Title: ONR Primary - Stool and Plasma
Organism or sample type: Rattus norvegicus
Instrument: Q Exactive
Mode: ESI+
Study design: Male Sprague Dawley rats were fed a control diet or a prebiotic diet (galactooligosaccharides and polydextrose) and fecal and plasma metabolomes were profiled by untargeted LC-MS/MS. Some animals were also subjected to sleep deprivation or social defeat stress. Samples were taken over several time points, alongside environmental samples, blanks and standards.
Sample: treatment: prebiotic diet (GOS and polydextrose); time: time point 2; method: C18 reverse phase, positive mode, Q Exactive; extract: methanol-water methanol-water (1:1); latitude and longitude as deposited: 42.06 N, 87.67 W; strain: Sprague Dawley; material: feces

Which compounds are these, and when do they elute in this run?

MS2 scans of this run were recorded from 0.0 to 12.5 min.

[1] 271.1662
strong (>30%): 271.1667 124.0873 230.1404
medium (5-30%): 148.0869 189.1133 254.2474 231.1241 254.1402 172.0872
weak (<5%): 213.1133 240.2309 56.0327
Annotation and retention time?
Composition C14H19N6+; not identified further. Another ion of the same compound would help confirm this. Confidence 0.96. Elutes at 11.8 min.
Peak formulas, by exact mass: m/z 124.0873 C6H10N3+; m/z 148.0869 C8H10N3+; m/z 172.0872 C10H10N3+; m/z 189.1133 C10H13N4+; m/z 213.1133 C12H13N4+; m/z 230.1404 C12H16N5+; m/z 254.1402 C14H16N5+; m/z 271.1667 precursor

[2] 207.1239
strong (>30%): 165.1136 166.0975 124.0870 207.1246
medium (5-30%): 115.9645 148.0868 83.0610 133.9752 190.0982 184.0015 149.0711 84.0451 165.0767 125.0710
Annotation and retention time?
Composition C10H15N4O+; not identified further. Confidence 0.95. Elutes at 11.7 min.
Peak formulas, by exact mass: m/z 83.0610 C4H7N2+; m/z 84.0451 C4H6NO+; m/z 124.0870 C6H10N3+; m/z 125.0710 C6H9N2O+; m/z 148.0868 C8H10N3+; m/z 149.0711 C8H9N2O+; m/z 165.0767 C7H9N4O+; m/z 165.1136 C8H13N4+; m/z 166.0975 C8H12N3O+; m/z 190.0982 C10H12N3O+; m/z 207.1246 precursor

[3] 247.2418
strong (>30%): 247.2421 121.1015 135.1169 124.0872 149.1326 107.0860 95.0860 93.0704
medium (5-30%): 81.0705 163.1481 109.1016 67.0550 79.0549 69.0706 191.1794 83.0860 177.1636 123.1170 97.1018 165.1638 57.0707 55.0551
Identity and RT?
Composition C18H31+; not identified further. Confidence 1.00. Elutes at 7.9 min.
Peak formulas, by exact mass: m/z 55.0551 C4H7+; m/z 57.0707 C4H9+; m/z 67.0550 C5H7+; m/z 69.0706 C5H9+; m/z 79.0549 C6H7+; m/z 81.0705 C6H9+; m/z 83.0860 C6H11+; m/z 93.0704 C7H9+; m/z 95.0860 C7H11+; m/z 97.1018 C7H13+; m/z 107.0860 C8H11+; m/z 109.1016 C8H13+; m/z 121.1015 C9H13+; m/z 123.1170 C9H15+; m/z 135.1169 C10H15+; m/z 149.1326 C11H17+; m/z 163.1481 C12H19+; m/z 165.1638 C12H21+; m/z 177.1636 C13H21+; m/z 191.1794 C14H23+; m/z 247.2421 precursor

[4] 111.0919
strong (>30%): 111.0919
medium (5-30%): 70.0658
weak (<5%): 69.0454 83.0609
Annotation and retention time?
Composition C6H11N2+; not identified further. Confidence 1.00. Elutes at 11.8 min.
Peak formulas, by exact mass: m/z 69.0454 C3H5N2+; m/z 70.0658 C4H8N+; m/z 83.0609 C4H7N2+; m/z 111.0919 precursor

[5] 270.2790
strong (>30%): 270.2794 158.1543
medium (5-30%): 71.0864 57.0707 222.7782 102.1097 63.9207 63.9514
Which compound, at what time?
C17H36NO+; most likely C17H35NO as [M+H]+. No structure assigned. Confidence 0.94. Elutes at 7.8 min.
Peak formulas, by exact mass: m/z 57.0707 C4H9+; m/z 71.0864 C5H11+; m/z 158.1543 C9H20NO+; m/z 270.2794 precursor
Possible structures for C17H35NO [M+H]+ (probability): N,N-bis(2-ethylhexyl)formamide, CCCCC(CC)CN(C=O)CC(CC)CCCC: 0.28; N,N-dioctylformamide, CCCCCCCCN(C=O)CCCCCCCC: 0.06; N-octylnonanamide, CCCCCCCCNC(=O)CCCCCCCC: 0.04; none of these: 0.62

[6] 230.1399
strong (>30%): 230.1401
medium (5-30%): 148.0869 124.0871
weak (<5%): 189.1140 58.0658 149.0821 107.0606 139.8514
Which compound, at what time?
Composition C12H16N5+; not identified further. Likely class: Diazines. Confidence 1.00. Elutes at 8.3 min.
Peak formulas, by exact mass: m/z 58.0658 C3H8N+; m/z 107.0606 C6H7N2+; m/z 124.0871 C6H10N3+; m/z 148.0869 C8H10N3+; m/z 149.0821 C7H9N4+; m/z 189.1140 C10H13N4+; m/z 230.1401 precursor

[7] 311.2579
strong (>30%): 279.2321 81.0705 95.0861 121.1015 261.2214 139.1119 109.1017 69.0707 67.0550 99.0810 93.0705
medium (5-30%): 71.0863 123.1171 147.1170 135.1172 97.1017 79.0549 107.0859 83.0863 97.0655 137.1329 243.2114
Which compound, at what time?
Composition C19H35O3+; not identified further. Confidence 1.00. Elutes at 7.8 min.
Peak formulas, by exact mass: m/z 67.0550 C5H7+; m/z 69.0707 C5H9+; m/z 71.0863 C5H11+; m/z 79.0549 C6H7+; m/z 81.0705 C6H9+; m/z 83.0863 C6H11+; m/z 93.0705 C7H9+; m/z 95.0861 C7H11+; m/z 97.0655 C6H9O+; m/z 97.1017 C7H13+; m/z 99.0810 C6H11O+; m/z 107.0859 C8H11+; m/z 109.1017 C8H13+; m/z 121.1015 C9H13+; m/z 123.1171 C9H15+; m/z 135.1172 C10H15+; m/z 137.1329 C10H17+; m/z 139.1119 C9H15O+; m/z 147.1170 C11H15+; m/z 243.2114 C18H27+; m/z 261.2214 C18H29O+; m/z 279.2321 C18H31O2+

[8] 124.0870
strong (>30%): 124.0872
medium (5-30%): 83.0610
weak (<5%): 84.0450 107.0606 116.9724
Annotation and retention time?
Composition C6H10N3+; not identified further. Likely class: Diazines. Confidence 1.00. Elutes at 9.3 min.
Peak formulas, by exact mass: m/z 83.0610 C4H7N2+; m/z 107.0606 C6H7N2+; m/z 124.0872 precursor

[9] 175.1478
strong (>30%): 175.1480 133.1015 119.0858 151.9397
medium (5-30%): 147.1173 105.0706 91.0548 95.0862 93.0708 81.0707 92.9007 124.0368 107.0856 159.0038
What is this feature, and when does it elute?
Composition C13H19+; not identified further. Confidence 1.00. Elutes at 8.1 min.
Peak formulas, by exact mass: m/z 81.0707 C6H9+; m/z 91.0548 C7H7+; m/z 93.0708 C7H9+; m/z 95.0862 C7H11+; m/z 105.0706 C8H9+; m/z 107.0856 C8H11+; m/z 119.0858 C9H11+; m/z 133.1015 C10H13+; m/z 147.1173 C11H15+; m/z 175.1480 precursor

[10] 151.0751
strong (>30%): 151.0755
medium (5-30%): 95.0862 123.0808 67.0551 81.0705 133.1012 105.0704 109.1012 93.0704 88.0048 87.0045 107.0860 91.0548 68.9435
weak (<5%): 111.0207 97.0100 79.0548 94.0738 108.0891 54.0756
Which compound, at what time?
Composition C9H11O2+; not identified further. Confidence 1.00. Elutes at 7.5 min.
Peak formulas, by exact mass: m/z 67.0551 C5H7+; m/z 79.0548 C6H7+; m/z 81.0705 C6H9+; m/z 91.0548 C7H7+; m/z 93.0704 C7H9+; m/z 95.0862 C7H11+; m/z 105.0704 C8H9+; m/z 107.0860 C8H11+; m/z 123.0808 C8H11O+; m/z 151.0755 precursor
Possible structures for C9H10O2 [M+H]+ (probability): 2-Ethyl-4-(2-furanyl)-2-propenal, CCC(C=O)=Cc1ccco1: 0.12; 2-methyl-3-(3-methylfuran-2-yl)prop-2-enal, CC(C=O)=Cc1occc1C: 0.06; none of these: 0.82

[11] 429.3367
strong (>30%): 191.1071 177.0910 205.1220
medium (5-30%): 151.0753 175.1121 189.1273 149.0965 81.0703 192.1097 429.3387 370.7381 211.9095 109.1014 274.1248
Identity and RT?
Composition C28H45O3+; not identified further. Likely class: Prenol lipids. Confidence 1.00. Elutes at 7.2 min.
Peak formulas, by exact mass: m/z 81.0703 C6H9+; m/z 109.1014 C8H13+; m/z 149.0965 C10H13O+; m/z 151.0753 C9H11O2+; m/z 175.1121 C12H15O+; m/z 177.0910 C11H13O2+; m/z 189.1273 C13H17O+; m/z 191.1071 C12H15O2+; m/z 205.1220 C13H17O2+; m/z 429.3387 precursor
Possible structures (probability): 13'-Carboxy-gamma-tocopherol, Cc1c(O)cc2c(c1C)OC(C)(CCCC(C)CCCC(C)CCCC(C)C(=O)O)CC2 as [M+H-H2O]+: 0.28; CC(C)=CCCC(C)=CCCC(C)=CCCC(C)(O)CCc1cc(O)c(C)c(C)c1O as [M+H]+: 0.03; none of these: 0.69

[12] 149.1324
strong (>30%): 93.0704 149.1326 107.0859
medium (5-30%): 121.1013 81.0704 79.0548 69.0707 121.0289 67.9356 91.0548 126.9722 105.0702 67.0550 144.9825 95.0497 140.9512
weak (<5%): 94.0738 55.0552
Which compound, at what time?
Composition C11H17+; not identified further. Confidence 1.00. Elutes at 7.5 min.
Peak formulas, by exact mass: m/z 55.0552 C4H7+; m/z 67.0550 C5H7+; m/z 69.0707 C5H9+; m/z 79.0548 C6H7+; m/z 81.0704 C6H9+; m/z 91.0548 C7H7+; m/z 93.0704 C7H9+; m/z 105.0702 C8H9+; m/z 107.0859 C8H11+; m/z 121.1013 C9H13+; m/z 149.1326 precursor

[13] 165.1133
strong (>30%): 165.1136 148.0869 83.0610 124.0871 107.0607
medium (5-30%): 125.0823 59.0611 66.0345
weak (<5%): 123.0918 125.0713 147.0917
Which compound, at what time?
Composition C8H13N4+; not identified further. Confidence 1.00. Elutes at 11.8 min.
Peak formulas, by exact mass: m/z 59.0611 C2H7N2+; m/z 66.0345 C4H4N+; m/z 83.0610 C4H7N2+; m/z 107.0607 C6H7N2+; m/z 123.0918 C7H11N2+; m/z 124.0871 C6H10N3+; m/z 125.0823 C5H9N4+; m/z 148.0869 C8H10N3+; m/z 165.1136 precursor

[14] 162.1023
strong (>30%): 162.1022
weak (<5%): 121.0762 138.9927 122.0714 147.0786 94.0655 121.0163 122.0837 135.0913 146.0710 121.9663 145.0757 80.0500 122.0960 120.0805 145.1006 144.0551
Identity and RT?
Composition C9H12N3+; not identified further. Confidence 1.00. Elutes at 11.8 min.
Peak formulas, by exact mass: m/z 80.0500 C5H6N+; m/z 94.0655 C6H8N+; m/z 120.0805 C8H10N+; m/z 121.0762 C7H9N2+; m/z 122.0714 C6H8N3+; m/z 122.0837 C7H10N2+•; m/z 122.0960 C8H12N+; m/z 135.0913 C8H11N2+; m/z 145.0757 C9H9N2+; m/z 146.0710 C8H8N3+; m/z 147.0786 C8H9N3+•; m/z 162.1022 precursor

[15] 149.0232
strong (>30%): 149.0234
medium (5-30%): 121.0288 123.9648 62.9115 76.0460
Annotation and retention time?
Composition C8H5O3+; not identified further. Confidence 0.94. Elutes at 9.7 min.
Peak formulas, by exact mass: m/z 121.0288 C7H5O2+; m/z 149.0234 precursor

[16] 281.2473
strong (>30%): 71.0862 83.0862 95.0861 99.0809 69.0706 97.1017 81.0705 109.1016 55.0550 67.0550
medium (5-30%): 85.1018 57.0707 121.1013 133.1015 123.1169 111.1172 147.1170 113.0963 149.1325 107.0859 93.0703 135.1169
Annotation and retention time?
Composition C18H33O2+; not identified further. Likely class: Fatty Acyls. Confidence 1.00. Elutes at 8.0 min.
Peak formulas, by exact mass: m/z 55.0550 C4H7+; m/z 57.0707 C4H9+; m/z 67.0550 C5H7+; m/z 69.0706 C5H9+; m/z 71.0862 C5H11+; m/z 81.0705 C6H9+; m/z 83.0862 C6H11+; m/z 85.1018 C6H13+; m/z 93.0703 C7H9+; m/z 95.0861 C7H11+; m/z 97.1017 C7H13+; m/z 99.0809 C6H11O+; m/z 107.0859 C8H11+; m/z 109.1016 C8H13+; m/z 111.1172 C8H15+; m/z 113.0963 C7H13O+; m/z 121.1013 C9H13+; m/z 123.1169 C9H15+; m/z 133.1015 C10H13+; m/z 135.1169 C10H15+; m/z 147.1170 C11H15+; m/z 149.1325 C11H17+

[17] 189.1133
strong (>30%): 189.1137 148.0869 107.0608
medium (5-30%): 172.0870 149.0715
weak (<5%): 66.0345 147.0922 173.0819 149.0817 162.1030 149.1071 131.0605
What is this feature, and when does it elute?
Composition C10H13N4+; not identified further. Confidence 0.99. Elutes at 11.8 min.
Peak formulas, by exact mass: m/z 66.0345 C4H4N+; m/z 107.0608 C6H7N2+; m/z 131.0605 C8H7N2+; m/z 147.0922 C9H11N2+; m/z 148.0869 C8H10N3+; m/z 149.0817 C7H9N4+; m/z 149.1071 C9H13N2+; m/z 162.1030 C9H12N3+; m/z 172.0870 C10H10N3+; m/z 173.0819 C9H9N4+; m/z 189.1137 precursor

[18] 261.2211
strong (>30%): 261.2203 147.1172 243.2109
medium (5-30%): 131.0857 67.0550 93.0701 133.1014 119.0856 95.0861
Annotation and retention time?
Composition C18H29O+; not identified further. Confidence 1.00. Elutes at 7.7 min.
Peak formulas, by exact mass: m/z 67.0550 C5H7+; m/z 93.0701 C7H9+; m/z 95.0861 C7H11+; m/z 119.0856 C9H11+; m/z 131.0857 C10H11+; m/z 133.1014 C10H13+; m/z 147.1172 C11H15+; m/z 243.2109 C18H27+; m/z 261.2203 precursor

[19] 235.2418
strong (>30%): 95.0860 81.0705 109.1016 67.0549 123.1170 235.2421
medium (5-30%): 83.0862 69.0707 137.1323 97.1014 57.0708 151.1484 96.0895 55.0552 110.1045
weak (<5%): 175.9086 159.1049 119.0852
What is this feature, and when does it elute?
Composition C17H31+; not identified further. Confidence 1.00. Elutes at 7.1 min.
Peak formulas, by exact mass: m/z 55.0552 C4H7+; m/z 57.0708 C4H9+; m/z 67.0549 C5H7+; m/z 69.0707 C5H9+; m/z 81.0705 C6H9+; m/z 83.0862 C6H11+; m/z 95.0860 C7H11+; m/z 97.1014 C7H13+; m/z 109.1016 C8H13+; m/z 123.1170 C9H15+; m/z 137.1323 C10H17+; m/z 151.1484 C11H19+; m/z 235.2421 precursor
Possible structures (probability): heptadeca-8,10-dien-7-ol, CCCCCCC=CC=CC(O)CCCCCC as [M+H-H2O]+: 0.12; heptadeca-9,11-dien-8-ol, CCCCCC=CC=CC(O)CCCCCCC as [M+H-H2O]+: 0.12; heptadeca-7,9-dien-6-ol, CCCCCCCC=CC=CC(O)CCCCC as [M+H-H2O]+: 0.12; 3Z,6Z,9Z-Heptadecatriene, CCC=CCC=CCC=CCCCCCCC as [M+H]+: 0.08; none of these: 0.56

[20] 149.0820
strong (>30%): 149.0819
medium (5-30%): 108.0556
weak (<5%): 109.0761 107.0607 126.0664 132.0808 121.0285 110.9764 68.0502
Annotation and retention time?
Composition C7H9N4+; not identified further. Confidence 1.00. Elutes at 11.7 min.
Peak formulas, by exact mass: m/z 68.0502 C4H6N+; m/z 107.0607 C6H7N2+; m/z 108.0556 C5H6N3+; m/z 109.0761 C6H9N2+; m/z 149.0819 precursor
